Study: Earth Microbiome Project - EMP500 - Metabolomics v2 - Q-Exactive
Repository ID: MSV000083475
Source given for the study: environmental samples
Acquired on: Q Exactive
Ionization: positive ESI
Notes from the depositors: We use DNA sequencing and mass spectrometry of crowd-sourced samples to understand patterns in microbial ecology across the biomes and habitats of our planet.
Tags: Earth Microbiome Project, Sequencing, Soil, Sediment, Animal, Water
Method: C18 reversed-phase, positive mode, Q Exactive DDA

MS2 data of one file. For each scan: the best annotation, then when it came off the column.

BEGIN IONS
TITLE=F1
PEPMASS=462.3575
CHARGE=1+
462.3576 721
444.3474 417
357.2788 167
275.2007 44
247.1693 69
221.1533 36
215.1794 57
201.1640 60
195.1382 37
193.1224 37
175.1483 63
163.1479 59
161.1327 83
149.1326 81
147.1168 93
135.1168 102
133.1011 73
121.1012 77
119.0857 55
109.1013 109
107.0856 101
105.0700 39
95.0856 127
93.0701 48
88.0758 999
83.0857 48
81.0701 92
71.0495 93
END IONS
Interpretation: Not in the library, but it fragments like a known compound (CC(NC1CCC2(C)C(C1)CC(O)C1C2CCC2(C)C(C(C)CCC(=O)O)CCC12)C(=O)O) offset by -1.9793 = +CH2 -O. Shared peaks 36, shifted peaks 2. Ion C28H48NO4+, neutral C28H47NO4. Treat the relationship as a lead only. RT = 4.9 min.
Annotated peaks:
- 462.3576 = precursor
- 444.3474 = C28H46NO3+ loss of H2O
- 357.2788 = C24H37O2+
- 275.2007 = C18H27O2+
- 247.1693 = C16H23O2+
- 221.1533 = C14H21O2+
- 215.1794 = C16H23+
- 201.1640 = C15H21+
- 195.1382 = C12H19O2+
- 193.1224 = C12H17O2+
- 175.1483 = C13H19+
- 163.1479 = C12H19+
- 161.1327 = C12H17+
- 149.1326 = C11H17+
- 119.0857 = C9H11+
- 109.1013 = C8H13+
- 107.0856 = C8H11+
- 105.0700 = C8H9+
- 95.0856 = C7H11+
- 93.0701 = C7H9+
- 88.0758 = C4H10NO+
- 83.0857 = C6H11+
- 81.0701 = C6H9+

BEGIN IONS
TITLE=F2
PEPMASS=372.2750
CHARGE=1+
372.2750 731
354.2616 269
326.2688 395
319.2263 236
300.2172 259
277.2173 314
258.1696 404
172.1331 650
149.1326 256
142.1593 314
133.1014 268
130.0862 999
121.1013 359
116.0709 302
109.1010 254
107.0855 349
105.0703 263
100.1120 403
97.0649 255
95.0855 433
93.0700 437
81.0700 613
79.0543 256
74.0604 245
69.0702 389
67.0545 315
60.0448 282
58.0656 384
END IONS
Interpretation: Composition C20H38NO5+; not identified further. RT = 4.4 min.
Annotated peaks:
- 372.2750 = precursor
- 326.2688 = C19H36NO3+ loss of CH2O2
- 319.2263 = C20H31O3+ loss of 2 H2O + NH3
- 300.2172 = C16H30NO4+ loss of C4H8O
- 277.2173 = C18H29O2+ loss of C2H9NO3
- 258.1696 = C13H24NO4+
- 172.1331 = C9H18NO2+
- 149.1326 = C11H17+
- 142.1593 = C9H20N+
- 130.0862 = C6H12NO2+
- 116.0709 = C5H10NO2+
- 109.1010 = C8H13+
- 107.0855 = C8H11+
- 105.0703 = C8H9+
- 100.1120 = C6H14N+
- 97.0649 = C6H9O+
- 95.0855 = C7H11+
- 93.0700 = C7H9+
- 81.0700 = C6H9+
- 79.0543 = C6H7+
- 74.0604 = C3H8NO+
- 69.0702 = C5H9+
- 67.0545 = C5H7+
- 60.0448 = C2H6NO+
- 58.0656 = C3H8N+
Structure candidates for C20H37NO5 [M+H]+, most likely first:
- 0.06 CC1NC(C2CCC(CCCCCC(O)CC(=O)O)C(O)C2)CCC1O
- 0.05 CC1NC(CC(CC=O)CCCCCCCC(O)CC(=O)O)CCC1O
- 0.89 not listed

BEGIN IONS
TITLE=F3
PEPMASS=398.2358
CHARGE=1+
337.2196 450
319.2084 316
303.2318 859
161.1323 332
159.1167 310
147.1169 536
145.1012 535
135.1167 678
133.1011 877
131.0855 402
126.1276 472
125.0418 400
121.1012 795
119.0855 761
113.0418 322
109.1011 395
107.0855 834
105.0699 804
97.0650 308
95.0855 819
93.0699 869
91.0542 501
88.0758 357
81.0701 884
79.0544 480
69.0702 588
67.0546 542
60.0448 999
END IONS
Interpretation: Ion formula probably C21H36NO4S+. RT = 4.4 min.
Annotated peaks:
- 337.2196 = C20H33O2S+ loss of CH3NO2
- 319.2084 = C20H31OS+ loss of CH5NO3
- 303.2318 = C20H31O2+ loss of CH5NO2S
- 161.1323 = C12H17+
- 126.1276 = C8H16N+
- 125.0418 = C7H9S+
- 119.0855 = C9H11+
- 113.0418 = C6H9S+
- 109.1011 = C8H13+
- 107.0855 = C8H11+
- 105.0699 = C8H9+
- 97.0650 = C6H9O+
- 95.0855 = C7H11+
- 93.0699 = C7H9+
- 91.0542 = C7H7+
- 88.0758 = C4H10NO+
- 81.0701 = C6H9+
- 79.0544 = C6H7+
- 69.0702 = C5H9+
- 67.0546 = C5H7+
- 60.0448 = C2H6NO+

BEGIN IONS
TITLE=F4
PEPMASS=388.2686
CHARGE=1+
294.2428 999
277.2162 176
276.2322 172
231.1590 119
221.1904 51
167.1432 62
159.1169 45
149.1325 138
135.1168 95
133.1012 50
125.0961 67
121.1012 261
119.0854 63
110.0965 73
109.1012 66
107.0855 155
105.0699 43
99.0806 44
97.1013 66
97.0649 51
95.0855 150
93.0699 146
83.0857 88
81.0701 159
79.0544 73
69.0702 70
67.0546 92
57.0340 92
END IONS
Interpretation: Composition C20H38NO6+; not identified further. RT = 4.2 min.
Annotated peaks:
- 294.2428 = C18H32NO2+ loss of C2H6O4
- 277.2162 = C18H29O2+
- 276.2322 = C18H30NO+
- 231.1590 = C12H23O4+
- 221.1904 = C15H25O+
- 167.1432 = C11H19O+
- 149.1325 = C11H17+
- 125.0961 = C8H13O+
- 119.0854 = C9H11+
- 110.0965 = C7H12N+
- 109.1012 = C8H13+
- 107.0855 = C8H11+
- 105.0699 = C8H9+
- 99.0806 = C6H11O+
- 97.1013 = C7H13+
- 97.0649 = C6H9O+
- 95.0855 = C7H11+
- 93.0699 = C7H9+
- 83.0857 = C6H11+
- 81.0701 = C6H9+
- 79.0544 = C6H7+
- 69.0702 = C5H9+
- 67.0546 = C5H7+
- 57.0340 = C3H5O+

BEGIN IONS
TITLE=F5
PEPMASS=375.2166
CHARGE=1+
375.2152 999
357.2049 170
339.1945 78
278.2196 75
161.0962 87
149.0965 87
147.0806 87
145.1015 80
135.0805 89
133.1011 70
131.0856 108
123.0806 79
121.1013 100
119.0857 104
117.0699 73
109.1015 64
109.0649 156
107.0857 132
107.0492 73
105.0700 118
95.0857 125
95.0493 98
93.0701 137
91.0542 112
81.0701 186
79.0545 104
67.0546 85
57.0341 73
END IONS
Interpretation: Likely formula C22H30O5 ([M+H]+, ion C22H31O5+). RT = 4.2 min.
Annotated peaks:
- 375.2152 = precursor
- 357.2049 = C22H29O4+ loss of H2O
- 339.1945 = C22H27O3+ loss of 2 H2O
- 161.0962 = C11H13O+
- 149.0965 = C10H13O+
- 147.0806 = C10H11O+
- 135.0805 = C9H11O+
- 123.0806 = C8H11O+
- 119.0857 = C9H11+
- 117.0699 = C9H9+
- 109.1015 = C8H13+
- 109.0649 = C7H9O+
- 107.0857 = C8H11+
- 107.0492 = C7H7O+
- 105.0700 = C8H9+
- 95.0857 = C7H11+
- 95.0493 = C6H7O+
- 93.0701 = C7H9+
- 91.0542 = C7H7+
- 81.0701 = C6H9+
- 79.0545 = C6H7+
- 67.0546 = C5H7+
- 57.0341 = C3H5O+

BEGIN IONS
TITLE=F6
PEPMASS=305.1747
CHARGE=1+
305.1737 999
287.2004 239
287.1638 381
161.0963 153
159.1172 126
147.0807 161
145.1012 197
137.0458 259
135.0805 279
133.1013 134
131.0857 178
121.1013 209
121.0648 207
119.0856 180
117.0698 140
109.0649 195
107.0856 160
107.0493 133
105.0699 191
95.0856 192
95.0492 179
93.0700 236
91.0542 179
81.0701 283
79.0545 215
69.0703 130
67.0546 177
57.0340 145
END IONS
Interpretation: Level 3: related to the [M+H-H2O]+ ion of 12,15-dihydroxy-7-methyl-8-oxabicyclo[11.3.0]hexadeca-2,10-dien-9-one, CC1CCCC=CC2CC(O)CC2C(O)C=CC(=O)O1, with +C2H2O (+42.0106 Da). (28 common, 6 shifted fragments) That gives C18H25O4+. The link is tentative. RT = 4.4 min.
Annotated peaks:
- 305.1737 = precursor
- 287.1638 = C18H23O3+ loss of H2O
- 161.0963 = C11H13O+
- 147.0807 = C10H11O+
- 135.0805 = C9H11O+
- 121.0648 = C8H9O+
- 119.0856 = C9H11+
- 117.0698 = C9H9+
- 109.0649 = C7H9O+
- 107.0856 = C8H11+
- 107.0493 = C7H7O+
- 105.0699 = C8H9+
- 95.0856 = C7H11+
- 95.0492 = C6H7O+
- 93.0700 = C7H9+
- 91.0542 = C7H7+
- 81.0701 = C6H9+
- 79.0545 = C6H7+
- 69.0703 = C5H9+
- 67.0546 = C5H7+

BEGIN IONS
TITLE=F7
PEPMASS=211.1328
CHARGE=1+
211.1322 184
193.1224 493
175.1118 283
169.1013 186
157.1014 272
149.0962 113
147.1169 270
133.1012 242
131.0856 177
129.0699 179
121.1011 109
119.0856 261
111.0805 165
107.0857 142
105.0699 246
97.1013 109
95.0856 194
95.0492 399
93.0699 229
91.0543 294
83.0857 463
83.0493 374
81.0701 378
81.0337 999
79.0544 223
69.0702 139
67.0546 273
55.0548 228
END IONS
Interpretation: Level 3: related to the [M+H-H2O]+ ion of Dodecanedioic acid, O=C(O)CCCCCCCCCCC(=O)O, with -H2 (-2.0157 Da). 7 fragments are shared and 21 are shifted. That gives C12H19O3+. The link is tentative. RT = 4.8 min.
Annotated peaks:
- 211.1322 = precursor
- 157.1014 = C12H13+ loss of 3 H2O
- 149.0962 = C10H13O+ loss of C2H6O2
- 129.0699 = C10H9+ loss of C2H10O3
- 119.0856 = C9H11+ loss of C3H8O3
- 111.0805 = C7H11O+
- 107.0857 = C8H11+
- 105.0699 = C8H9+
- 97.1013 = C7H13+
- 95.0856 = C7H11+
- 95.0492 = C6H7O+
- 93.0699 = C7H9+
- 91.0543 = C7H7+
- 83.0857 = C6H11+
- 83.0493 = C5H7O+
- 81.0701 = C6H9+
- 81.0337 = C5H5O+
- 79.0544 = C6H7+
- 69.0702 = C5H9+
- 67.0546 = C5H7+
- 55.0548 = C4H7+

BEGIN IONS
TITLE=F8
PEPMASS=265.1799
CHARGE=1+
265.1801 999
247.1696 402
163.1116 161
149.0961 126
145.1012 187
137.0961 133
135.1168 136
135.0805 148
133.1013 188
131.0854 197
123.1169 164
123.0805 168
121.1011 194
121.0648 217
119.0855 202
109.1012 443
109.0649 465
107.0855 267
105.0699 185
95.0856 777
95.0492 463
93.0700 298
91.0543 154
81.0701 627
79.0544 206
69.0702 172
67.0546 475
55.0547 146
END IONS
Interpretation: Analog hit: FA 18:3;O2 | [M+H-H2O]+ | delta -28.0313 | -C2H4. 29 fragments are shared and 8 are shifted. Ion formula C16H25O3+. Treat the relationship as a lead only. RT = 4.5 min.
Annotated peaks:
- 265.1801 = precursor
- 247.1696 = C16H23O2+ loss of H2O
- 163.1116 = C11H15O+
- 149.0961 = C10H13O+
- 137.0961 = C9H13O+
- 135.0805 = C9H11O+
- 123.1169 = C9H15+
- 123.0805 = C8H11O+
- 121.0648 = C8H9O+
- 119.0855 = C9H11+
- 109.1012 = C8H13+
- 109.0649 = C7H9O+
- 107.0855 = C8H11+
- 105.0699 = C8H9+
- 95.0856 = C7H11+
- 95.0492 = C6H7O+
- 93.0700 = C7H9+
- 91.0543 = C7H7+
- 81.0701 = C6H9+
- 79.0544 = C6H7+
- 69.0702 = C5H9+
- 67.0546 = C5H7+
- 55.0547 = C4H7+

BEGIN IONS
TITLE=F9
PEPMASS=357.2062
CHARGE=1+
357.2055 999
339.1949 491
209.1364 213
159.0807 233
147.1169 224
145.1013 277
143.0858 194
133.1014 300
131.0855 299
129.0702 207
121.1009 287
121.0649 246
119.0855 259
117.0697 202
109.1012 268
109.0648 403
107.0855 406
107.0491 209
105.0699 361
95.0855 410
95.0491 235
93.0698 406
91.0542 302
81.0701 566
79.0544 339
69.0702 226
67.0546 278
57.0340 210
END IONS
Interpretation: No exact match. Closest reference: Canrenoic acid, CC12CCC(=O)C=C1C=CC1C2CCC2(C)C1CCC2(O)CCC(=O)O ([M+H]+ 359.2217), shifted by -2.0157 (-H2). (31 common, 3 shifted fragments) Likely C22H28O4, observed as [M+H]+. The scaffold is a hypothesis. RT = 4.8 min.
Annotated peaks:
- 357.2055 = precursor
- 159.0807 = C11H11O+
- 143.0858 = C11H11+
- 129.0702 = C10H9+
- 121.0649 = C8H9O+
- 119.0855 = C9H11+
- 117.0697 = C9H9+
- 109.0648 = C7H9O+
- 107.0855 = C8H11+
- 107.0491 = C7H7O+
- 105.0699 = C8H9+
- 95.0855 = C7H11+
- 95.0491 = C6H7O+
- 93.0698 = C7H9+
- 91.0542 = C7H7+
- 81.0701 = C6H9+
- 79.0544 = C6H7+
- 67.0546 = C5H7+

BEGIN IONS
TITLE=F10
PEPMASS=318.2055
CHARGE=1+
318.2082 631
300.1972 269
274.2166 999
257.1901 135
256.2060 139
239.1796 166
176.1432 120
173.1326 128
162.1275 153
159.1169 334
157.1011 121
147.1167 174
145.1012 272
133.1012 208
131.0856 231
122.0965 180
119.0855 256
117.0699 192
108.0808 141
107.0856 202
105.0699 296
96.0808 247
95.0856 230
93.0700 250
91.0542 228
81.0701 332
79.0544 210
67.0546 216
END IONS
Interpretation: Ion formula probably C19H28NO3+. RT = 4.7 min.
Annotated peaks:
- 318.2082 = precursor
- 300.1972 = C19H26NO2+ loss of H2O
- 274.2166 = C18H28NO+ loss of CO2
- 257.1901 = C18H25O+ loss of CH3NO2
- 256.2060 = C18H26N+ loss of CH2O3
- 239.1796 = C18H23+ loss of CH5NO3
- 176.1432 = C12H18N+
- 173.1326 = C13H17+
- 162.1275 = C11H16N+
- 157.1011 = C12H13+
- 122.0965 = C8H12N+
- 119.0855 = C9H11+
- 117.0699 = C9H9+
- 108.0808 = C7H10N+
- 107.0856 = C8H11+
- 105.0699 = C8H9+
- 96.0808 = C6H10N+
- 95.0856 = C7H11+
- 93.0700 = C7H9+
- 91.0542 = C7H7+
- 81.0701 = C6H9+
- 79.0544 = C6H7+
- 67.0546 = C5H7+

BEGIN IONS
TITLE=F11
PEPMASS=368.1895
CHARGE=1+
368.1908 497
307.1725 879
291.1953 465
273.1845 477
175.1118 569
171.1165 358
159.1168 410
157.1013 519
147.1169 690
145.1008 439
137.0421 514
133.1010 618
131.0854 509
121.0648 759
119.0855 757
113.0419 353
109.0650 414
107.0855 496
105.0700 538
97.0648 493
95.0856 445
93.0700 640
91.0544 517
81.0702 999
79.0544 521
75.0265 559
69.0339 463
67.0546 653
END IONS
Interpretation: Ion formula probably C19H30NO4S+. RT = 4.2 min.
Annotated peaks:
- 368.1908 = precursor
- 307.1725 = C18H27O2S+ loss of CH3NO2
- 291.1953 = C18H27O3+ loss of CH3NOS
- 273.1845 = C18H25O2+ loss of CH5NO2S
- 175.1118 = C12H15O+
- 171.1165 = C13H15+
- 157.1013 = C12H13+
- 137.0421 = C8H9S+
- 121.0648 = C8H9O+
- 119.0855 = C9H11+
- 113.0419 = C6H9S+
- 109.0650 = C7H9O+
- 107.0855 = C8H11+
- 105.0700 = C8H9+
- 97.0648 = C6H9O+
- 95.0856 = C7H11+
- 93.0700 = C7H9+
- 91.0544 = C7H7+
- 81.0702 = C6H9+
- 79.0544 = C6H7+
- 75.0265 = C3H7S+
- 69.0339 = C4H5O+
- 67.0546 = C5H7+

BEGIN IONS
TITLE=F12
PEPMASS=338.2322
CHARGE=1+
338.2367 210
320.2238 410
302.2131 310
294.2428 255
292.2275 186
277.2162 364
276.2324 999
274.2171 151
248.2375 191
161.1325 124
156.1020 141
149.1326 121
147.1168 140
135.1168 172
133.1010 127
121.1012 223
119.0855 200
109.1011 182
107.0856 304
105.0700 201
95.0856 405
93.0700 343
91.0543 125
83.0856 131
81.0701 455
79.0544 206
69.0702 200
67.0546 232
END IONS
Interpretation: Composition C19H32NO4+; not identified further. RT = 4.8 min.
Annotated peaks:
- 338.2367 = precursor
- 294.2428 = C18H32NO2+ loss of CO2
- 292.2275 = C18H30NO2+ loss of CH2O2
- 277.2162 = C18H29O2+ loss of CH3NO2
- 276.2324 = C18H30NO+ loss of CH2O3
- 274.2171 = C18H28NO+ loss of CH2O2 + H2O
- 248.2375 = C17H30N+ loss of C2H2O4
- 161.1325 = C12H17+
- 156.1020 = C8H14NO2+
- 149.1326 = C11H17+
- 119.0855 = C9H11+
- 109.1011 = C8H13+
- 107.0856 = C8H11+
- 105.0700 = C8H9+
- 95.0856 = C7H11+
- 93.0700 = C7H9+
- 91.0543 = C7H7+
- 83.0856 = C6H11+
- 81.0701 = C6H9+
- 79.0544 = C6H7+
- 69.0702 = C5H9+
- 67.0546 = C5H7+

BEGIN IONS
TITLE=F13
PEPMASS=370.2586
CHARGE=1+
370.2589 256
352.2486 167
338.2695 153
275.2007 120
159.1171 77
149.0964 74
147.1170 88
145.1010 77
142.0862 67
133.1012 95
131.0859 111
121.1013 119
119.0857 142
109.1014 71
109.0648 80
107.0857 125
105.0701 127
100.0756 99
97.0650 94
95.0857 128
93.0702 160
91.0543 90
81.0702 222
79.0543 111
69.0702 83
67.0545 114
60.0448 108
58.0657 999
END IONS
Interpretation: Composition C20H36NO5+; not identified further. RT = 4.1 min.
Annotated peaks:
- 370.2589 = precursor
- 352.2486 = C20H34NO4+ loss of H2O
- 275.2007 = C18H27O2+ loss of C2H9NO3
- 149.0964 = C10H13O+
- 142.0862 = C7H12NO2+
- 119.0857 = C9H11+
- 109.1014 = C8H13+
- 109.0648 = C7H9O+
- 107.0857 = C8H11+
- 105.0701 = C8H9+
- 100.0756 = C5H10NO+
- 97.0650 = C6H9O+
- 95.0857 = C7H11+
- 93.0702 = C7H9+
- 91.0543 = C7H7+
- 81.0702 = C6H9+
- 79.0543 = C6H7+
- 69.0702 = C5H9+
- 67.0545 = C5H7+
- 60.0448 = C2H6NO+
- 58.0657 = C3H8N+

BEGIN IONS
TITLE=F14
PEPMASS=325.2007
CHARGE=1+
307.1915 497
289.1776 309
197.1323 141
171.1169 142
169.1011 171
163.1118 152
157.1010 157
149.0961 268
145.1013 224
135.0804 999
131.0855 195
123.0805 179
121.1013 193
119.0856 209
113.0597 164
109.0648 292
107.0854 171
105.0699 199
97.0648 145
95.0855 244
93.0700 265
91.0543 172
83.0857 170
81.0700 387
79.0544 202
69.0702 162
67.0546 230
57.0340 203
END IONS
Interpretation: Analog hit: FA 18:2;O3 | [M+H-2H2O]+ | delta +31.9898 | +O2. 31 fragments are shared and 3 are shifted. That gives C18H29O5+. The formula is firmer than the structure. RT = 4.7 min.
Annotated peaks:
- 307.1915 = C18H27O4+ loss of H2O
- 171.1169 = C13H15+
- 163.1118 = C11H15O+
- 149.0961 = C10H13O+
- 135.0804 = C9H11O+
- 123.0805 = C8H11O+
- 119.0856 = C9H11+
- 113.0597 = C6H9O2+
- 109.0648 = C7H9O+
- 107.0854 = C8H11+
- 105.0699 = C8H9+
- 97.0648 = C6H9O+
- 95.0855 = C7H11+
- 93.0700 = C7H9+
- 91.0543 = C7H7+
- 83.0857 = C6H11+
- 81.0700 = C6H9+
- 79.0544 = C6H7+
- 69.0702 = C5H9+
- 67.0546 = C5H7+

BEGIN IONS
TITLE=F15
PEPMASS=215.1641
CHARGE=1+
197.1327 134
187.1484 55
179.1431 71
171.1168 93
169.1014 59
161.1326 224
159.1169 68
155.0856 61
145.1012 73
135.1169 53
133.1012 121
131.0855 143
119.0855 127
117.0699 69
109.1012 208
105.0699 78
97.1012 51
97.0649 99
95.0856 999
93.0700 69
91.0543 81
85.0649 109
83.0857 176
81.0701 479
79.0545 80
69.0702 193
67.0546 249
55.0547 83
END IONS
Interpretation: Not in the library, but it fragments like 10-Hydroxydecanoic acid (O=C(O)CCCCCCCCCO) offset by +26.0157 = +C2H2. (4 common, 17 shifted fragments) That gives C12H22O3 ([M+H]+). The scaffold is a hypothesis. RT = 4.5 min.
Annotated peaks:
- 179.1431 = C12H19O+ loss of 2 H2O
- 161.1326 = C12H17+ loss of 3 H2O
- 119.0855 = C9H11+ loss of C3H12O3
- 117.0699 = C9H9+ loss of C3H14O3
- 109.1012 = C8H13+
- 105.0699 = C8H9+
- 97.0649 = C6H9O+
- 95.0856 = C7H11+
- 93.0700 = C7H9+
- 91.0543 = C7H7+
- 85.0649 = C5H9O+
- 83.0857 = C6H11+
- 81.0701 = C6H9+
- 79.0545 = C6H7+
- 69.0702 = C5H9+
- 67.0546 = C5H7+
- 55.0547 = C4H7+

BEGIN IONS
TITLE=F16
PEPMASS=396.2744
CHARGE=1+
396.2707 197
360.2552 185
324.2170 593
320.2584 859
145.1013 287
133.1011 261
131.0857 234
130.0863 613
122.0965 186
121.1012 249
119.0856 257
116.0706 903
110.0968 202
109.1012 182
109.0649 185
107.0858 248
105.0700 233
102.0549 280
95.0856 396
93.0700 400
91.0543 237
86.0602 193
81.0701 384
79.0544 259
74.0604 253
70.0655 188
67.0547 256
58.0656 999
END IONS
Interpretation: Likely formula C22H37NO5 ([M+H]+, ion C22H38NO5+). RT = 4.5 min.
Annotated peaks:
- 396.2707 = precursor
- 324.2170 = C18H30NO4+ loss of C4H8O
- 320.2584 = C20H34NO2+ loss of C2H4O3
- 130.0863 = C6H12NO2+
- 122.0965 = C8H12N+
- 119.0856 = C9H11+
- 116.0706 = C5H10NO2+
- 110.0968 = C7H12N+
- 109.1012 = C8H13+
- 109.0649 = C7H9O+
- 107.0858 = C8H11+
- 105.0700 = C8H9+
- 102.0549 = C4H8NO2+
- 95.0856 = C7H11+
- 93.0700 = C7H9+
- 91.0543 = C7H7+
- 86.0602 = C4H8NO+
- 81.0701 = C6H9+
- 79.0544 = C6H7+
- 74.0604 = C3H8NO+
- 70.0655 = C4H8N+
- 67.0547 = C5H7+
- 58.0656 = C3H8N+

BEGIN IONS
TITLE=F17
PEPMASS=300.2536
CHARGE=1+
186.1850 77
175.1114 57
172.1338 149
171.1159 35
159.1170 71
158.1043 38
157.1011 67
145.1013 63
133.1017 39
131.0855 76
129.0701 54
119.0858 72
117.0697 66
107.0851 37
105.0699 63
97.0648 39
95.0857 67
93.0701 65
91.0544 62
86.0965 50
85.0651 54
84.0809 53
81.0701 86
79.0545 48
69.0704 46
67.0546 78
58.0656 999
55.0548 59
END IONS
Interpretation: Ion formula probably C17H34NO3+. RT = 4.1 min.
Annotated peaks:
- 186.1850 = C11H24NO+
- 172.1338 = C9H18NO2+
- 157.1011 = C12H13+
- 129.0701 = C10H9+
- 119.0858 = C9H11+
- 117.0697 = C9H9+
- 105.0699 = C8H9+
- 95.0857 = C7H11+
- 93.0701 = C7H9+
- 91.0544 = C7H7+
- 86.0965 = C5H12N+
- 85.0651 = C5H9O+
- 84.0809 = C5H10N+
- 81.0701 = C6H9+
- 79.0545 = C6H7+
- 69.0704 = C5H9+
- 67.0546 = C5H7+
- 58.0656 = C3H8N+
- 55.0548 = C4H7+

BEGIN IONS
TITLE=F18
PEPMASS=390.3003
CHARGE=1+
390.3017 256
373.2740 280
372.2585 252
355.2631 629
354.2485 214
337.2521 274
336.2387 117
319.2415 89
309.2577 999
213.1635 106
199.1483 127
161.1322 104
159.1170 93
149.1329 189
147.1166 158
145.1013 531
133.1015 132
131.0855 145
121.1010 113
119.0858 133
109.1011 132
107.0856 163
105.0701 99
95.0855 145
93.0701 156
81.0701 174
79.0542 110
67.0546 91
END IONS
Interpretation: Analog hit: 12-Ketolithocholic acid | CC(CCC(=O)O)C1CCC2C3CCC4CC(O)CCC4(C)C3CC(=O)C12C | [M+NH4]+ | delta -18.0106 | -H2O. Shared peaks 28, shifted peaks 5. That gives C24H40NO3+. The link is tentative. RT = 4.9 min.
Annotated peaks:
- 390.3017 = precursor
- 373.2740 = C24H37O3+ loss of NH3
- 355.2631 = C24H35O2+ loss of H2O + NH3
- 337.2521 = C24H33O+ loss of 2 H2O + NH3
- 319.2415 = C24H31+ loss of H9NO3
- 309.2577 = C23H33+ loss of CH7NO3
- 213.1635 = C16H21+
- 199.1483 = C15H19+
- 161.1322 = C12H17+
- 149.1329 = C11H17+
- 119.0858 = C9H11+
- 109.1011 = C8H13+
- 107.0856 = C8H11+
- 105.0701 = C8H9+
- 95.0855 = C7H11+
- 93.0701 = C7H9+
- 81.0701 = C6H9+
- 79.0542 = C6H7+
- 67.0546 = C5H7+
